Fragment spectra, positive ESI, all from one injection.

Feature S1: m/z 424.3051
389.2680 <68>, 372.2617 <117>, 371.2581 <999> (C24H35O3+ (loss of 2 H2O + NH3)), 354.2502 <57>, 353.2476 <599> (C24H33O2+ (loss of H9NO3)), 335.2362 <97> (C24H31O+ (loss of H11NO4)), 211.1476 <59> (C16H19+), 159.1167 <61> (C12H15+), 157.1013 <89> (C12H13+), 145.1010 <77> (C11H13+), 121.1012 <69> (C9H13+), 107.0854 <59> (C8H11+), 95.0854 <84> (C7H11+), 81.0700 <73> (C6H9+)
Result: Tentative: 3-Dehydrocholic acid (C24H38O5, [M+NH4]+), C1CC2(C)C(CC1=O)CC(O)C1C2CC(O)C2(C)C(C(C)CCC(=O)O)CCC12, or a close isomer. tR 4.3 min.

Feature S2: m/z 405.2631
405.2634 <999> (precursor), 388.2556 <130>, 387.2528 <909> (C24H35O4+ (loss of H2O)), 370.2456 <155>, 369.2424 <929> (C24H33O3+ (loss of 2 H2O)), 351.2317 <629> (C24H31O2+ (loss of 3 H2O)), 341.2468 <259> (C23H33O2+ (loss of CH2O2 + H2O)), 333.2202 <198> (C24H29O+ (loss of H8O4)), 327.2313 <173> (C22H31O2+ (loss of C2H6O3)), 197.1322 <127> (C15H17+), 159.1168 <160> (C12H15+), 157.1011 <294> (C12H13+), 95.0856 <136> (C7H11+), 81.0700 <170> (C6H9+)
Result: Likely formula C24H36O5 ([M+H]+, ion C24H37O5+). tR 4.5 min.
Possible structures for C24H36O5 [M+H]+ (probability): 12alpha-hydroxy-3,7-diketocholanic acid, CC(CCC(=O)O)C1CCC2C3C(=O)CC4CC(=O)CCC4(C)C3CC(O)C12C, p=15%; 3alpha,12alpha-Dihydroxy-6-oxo-5beta-chol-7-en-24-oic Acid, CC(CCC(=O)O)C1CCC2C3=CC(=O)C4CC(O)CCC4(C)C3CC(O)C21C, p=9%; 6,7-diketolithocholic acid, CC(CCC(=O)O)C1CCC2C3C(=O)C(=O)C4CC(O)CCC4(C)C3CCC12C, p=4%; 3alpha-Hydroxy-1,7-dioxo-5beta-cholan-24-oic Acid, CC(CCC(=O)O)C1CCC2C3C(=O)CC4CC(O)CC(=O)C4(C)C3CCC12C, p=4%; 2beta,3beta-Dihydroxy-6-oxo-5alpha-chol-7-en-24-oic acid, CC(CCC(=O)O)C1CCC2C3=CC(=O)C4CC(O)C(O)CC4(C)C3CCC21C, p=3%; other, p=65%

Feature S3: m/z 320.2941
320.2944 <999> (precursor), 228.2321 <212> (C14H30NO+ (loss of C7H8)), 91.0542 <391> (C7H7+), 58.0656 <124> (C3H8N+)
Result: Likely formula C21H38NO ([M]+, ion C21H38NO+). tR 4.4 min.
Possible structures for C21H38NO [M]+ (probability): benzyl-(12-hydroxydodecyl)-dimethylazanium, C[N+](C)(CCCCCCCCCCCCO)Cc1ccccc1, p=48%; benzyl-(2-hydroxydodecyl)-dimethylazanium, CCCCCCCCCCC(O)C[N+](C)(C)Cc1ccccc1, p=12%; benzyl-(11-hydroxydodecyl)-dimethylazanium, CC(O)CCCCCCCCCC[N+](C)(C)Cc1ccccc1, p=10%; other, p=30%

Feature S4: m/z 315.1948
315.1959 <126> (precursor), 297.1842 <111> (C20H25O2+ (loss of H2O)), 270.1932 <85>, 269.1895 <999> (C19H25O+ (loss of CH2O2)), 252.1828 <47>, 251.1792 <526> (C19H23+ (loss of CH2O2 + H2O)), 223.1482 <48> (C17H19+ (loss of C3H8O3)), 213.1272 <79> (C15H17O+ (loss of C5H10O2)), 209.1322 <52> (C16H17+ (loss of C4H10O3)), 195.1167 <272> (C15H15+ (loss of C5H12O3)), 189.1274 <60> (C13H17O+ (loss of C7H10O2)), 175.1118 <94> (C12H15O+ (loss of C8H12O2)), 95.0854 <54> (C7H11+)
Result: Ion formula C20H27O3+; adduct and structure open. Class: Prenol lipids. tR 4.4 min.

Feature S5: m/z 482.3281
464.3189 <178> (C27H46NO3S+ (loss of H2O)), 447.3083 <90>, 446.3079 <525> (C27H44NO2S+ (loss of 2 H2O)), 428.2955 <108>, 418.3313 <184> (C26H44NO3+ (loss of CH4OS)), 400.3207 <336> (C26H42NO2+ (loss of CH6O2S)), 382.3101 <417> (C26H40NO+ (loss of CH8O3S)), 339.2689 <194> (C24H35O+ (loss of C3H13NO3S)), 321.2576 <155> (C24H33+ (loss of C3H15NO4S)), 161.1323 <79> (C12H17+), 108.0477 <999> (C3H10NOS+), 98.0600 <141> (C5H8NO+), 81.0700 <94> (C6H9+), 75.0264 <121> (C3H7S+)
Result: Likely formula C27H47NO4S ([M+H]+, ion C27H48NO4S+). tR 4.5 min.
Possible structures for C27H47NO4S [M+H]+ (probability): CC(CCC(=O)NCCS(C)=O)C1CCC2C3C(O)CC4CC(O)CCC4(C)C3CCC12C, p=27%; CC(CCC(=O)NCCS(C)=O)C1CCC2C3CCC4CC(O)CCC4(C)C3CC(O)C12C, p=11%; CC(CCC(=O)NCCS(C)=O)C1CCC2C3CC(O)C4CC(O)CCC4(C)C3CCC12C (in silico), p=6%; other, p=56%

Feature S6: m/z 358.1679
341.1418 <360> (C17H25O5S+ (loss of NH3)), 262.1516 <72>, 261.1482 <999> (C16H21O3+ (loss of CH7NO2S)), 244.1409 <53>, 243.1377 <745> (C16H19O2+ (loss of CH9NO3S)), 227.0737 <215> (C11H15O3S+ (loss of C6H13NO2)), 215.1431 <61> (C15H19O+ (loss of C2H9NO4S)), 199.1114 <55> (C14H15O+ (loss of C3H13NO4S)), 99.0440 <85> (C5H7O2+)
Result: Ion formula C17H28NO5S+; adduct and structure open. tR 4.4 min.

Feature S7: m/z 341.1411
341.1417 <74> (precursor), 261.1482 <999> (C16H21O3+ (loss of CH4O2S)), 244.1413 <78>, 243.1376 <993> (C16H19O2+ (loss of CH6O3S)), 227.0738 <282> (C11H15O3S+ (loss of C6H10O2)), 215.1431 <96> (C15H19O+ (loss of C2H6O4S)), 199.1113 <131> (C14H15O+ (loss of C3H10O4S)), 148.0883 <79>, 147.0809 <59> (C10H11O+ (loss of C7H14O4S)), 133.1009 <71> (C10H13+), 119.0855 <72> (C9H11+), 107.0856 <63> (C8H11+), 99.0443 <122> (C5H7O2+)
Result: Ion formula C17H25O5S+; adduct and structure open. Another ion of the same compound would help confirm this. tR 4.4 min.

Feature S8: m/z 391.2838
373.2731 <157> (C24H37O3+ (loss of H2O)), 356.2663 <120>, 355.2631 <999> (C24H35O2+ (loss of 2 H2O)), 337.2520 <351> (C24H33O+ (loss of 3 H2O)), 319.2415 <145> (C24H31+ (loss of H8O4)), 309.2568 <225> (C23H33+ (loss of CH6O4)), 161.1325 <208> (C12H17+), 159.1167 <148> (C12H15+), 147.1167 <177> (C11H15+), 145.1010 <111> (C11H13+), 135.1167 <341> (C10H15+), 107.0855 <126> (C8H11+), 105.0698 <111> (C8H9+), 81.0700 <273> (C6H9+)
Result: Likely formula C24H38O4 ([M+H]+, ion C24H39O4+). tR 4.4 min.
Possible structures for C24H38O4 [M+H]+ (probability): 3beta,6beta-Dihydroxychol-4-en-24-oic Acid, CC(CCC(=O)O)C1CCC2C3CC(O)C4=CC(O)CCC4(C)C3CCC12C, p=6%; 3beta,7beta-Dihydroxychol-5-en-24-oic Acid, CC(CCC(=O)O)C1CCC2C3C(O)C=C4CC(O)CCC4(C)C3CCC12C, p=6%; other, p=88%

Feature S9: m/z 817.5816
374.2767 <57>, 373.2737 <517> (C24H37O3+), 356.2662 <126>, 355.2632 <999> (C24H35O2+), 337.2516 <82> (C24H33O+), 301.2153 <55> (C20H29O2+), 193.1223 <42> (C12H17O2+), 161.1323 <103> (C12H17+), 159.1168 <100> (C12H15+), 147.1168 <43> (C11H15+), 81.0699 <67> (C6H9+)
Result: Ion formula C48H81O10+; adduct and structure open. tR 4.3 min.
Possible structures for C24H40O5 [2M+H]+ (probability): Muricholic acid, CC(CCC(=O)O)C1CCC2C3C(O)C(O)C4CC(O)CCC4(C)C3CCC12C, p=30%; other, p=70%

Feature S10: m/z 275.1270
275.1273 <999> (precursor), 257.1171 <40> (C16H17O3+ (loss of H2O)), 232.1219 <75>, 229.1950 <29>, 223.1164 <26>, 179.0702 <120> (C10H11O3+ (loss of C6H8O)), 162.0675 <71> (C10H10O2+•), 161.0598 <46> (C10H9O2+ (loss of C6H10O2)), 151.0753 <111> (C9H11O2+ (loss of C7H8O2)), 133.0647 <135> (C9H9O+ (loss of C7H10O3)), 121.1011 <64> (C9H13+ (loss of C7H6O4)), 107.0854 <30> (C8H11+ (loss of C8H8O4)), 105.0699 <34> (C8H9+ (loss of C8H10O4)), 95.0854 <81> (C7H11+ (loss of C9H8O4))
Result: Ion formula C16H19O4+; adduct and structure open. tR 4.4 min.

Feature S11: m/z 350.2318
315.1949 <644> (C20H27O3+ (loss of H2O + NH3)), 297.1841 <157> (C20H25O2+ (loss of 2 H2O + NH3)), 270.1929 <142>, 269.1895 <999> (C19H25O+ (loss of CH7NO3)), 258.1915 <44>, 257.1894 <89> (C18H25O+ (loss of C2H7NO3)), 251.1789 <437> (C19H23+ (loss of CH9NO4)), 213.1273 <61>, 195.1159 <148>, 189.1273 <55> (C13H17O+ (loss of C7H15NO3)), 175.1115 <59> (C12H15O+ (loss of C8H17NO3)), 81.0700 <72> (C6H9+)
Result: Likely formula C20H28O4 ([M+NH4]+, ion C20H32NO4+). tR 4.4 min.

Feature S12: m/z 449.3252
413.3063 <553> (C27H41O3+ (loss of 2 H2O)), 413.2665 <522>, 395.2525 <521>, 199.1479 <945> (C15H19+), 185.1326 <758> (C14H17+), 153.0909 <999> (C9H13O2+), 147.1168 <653> (C11H15+), 133.1009 <559> (C10H13+), 121.1011 <694> (C9H13+), 109.1011 <834> (C8H13+), 107.0854 <963> (C8H11+), 101.0595 <509> (C5H9O2+), 95.0854 <679> (C7H11+), 81.0700 <539> (C6H9+)
Result: Best ion formula, uncertain: C27H45O5+. tR 4.4 min.

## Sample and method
Source: Rattus norvegicus
MS platform: maXis
Material: feces
Method: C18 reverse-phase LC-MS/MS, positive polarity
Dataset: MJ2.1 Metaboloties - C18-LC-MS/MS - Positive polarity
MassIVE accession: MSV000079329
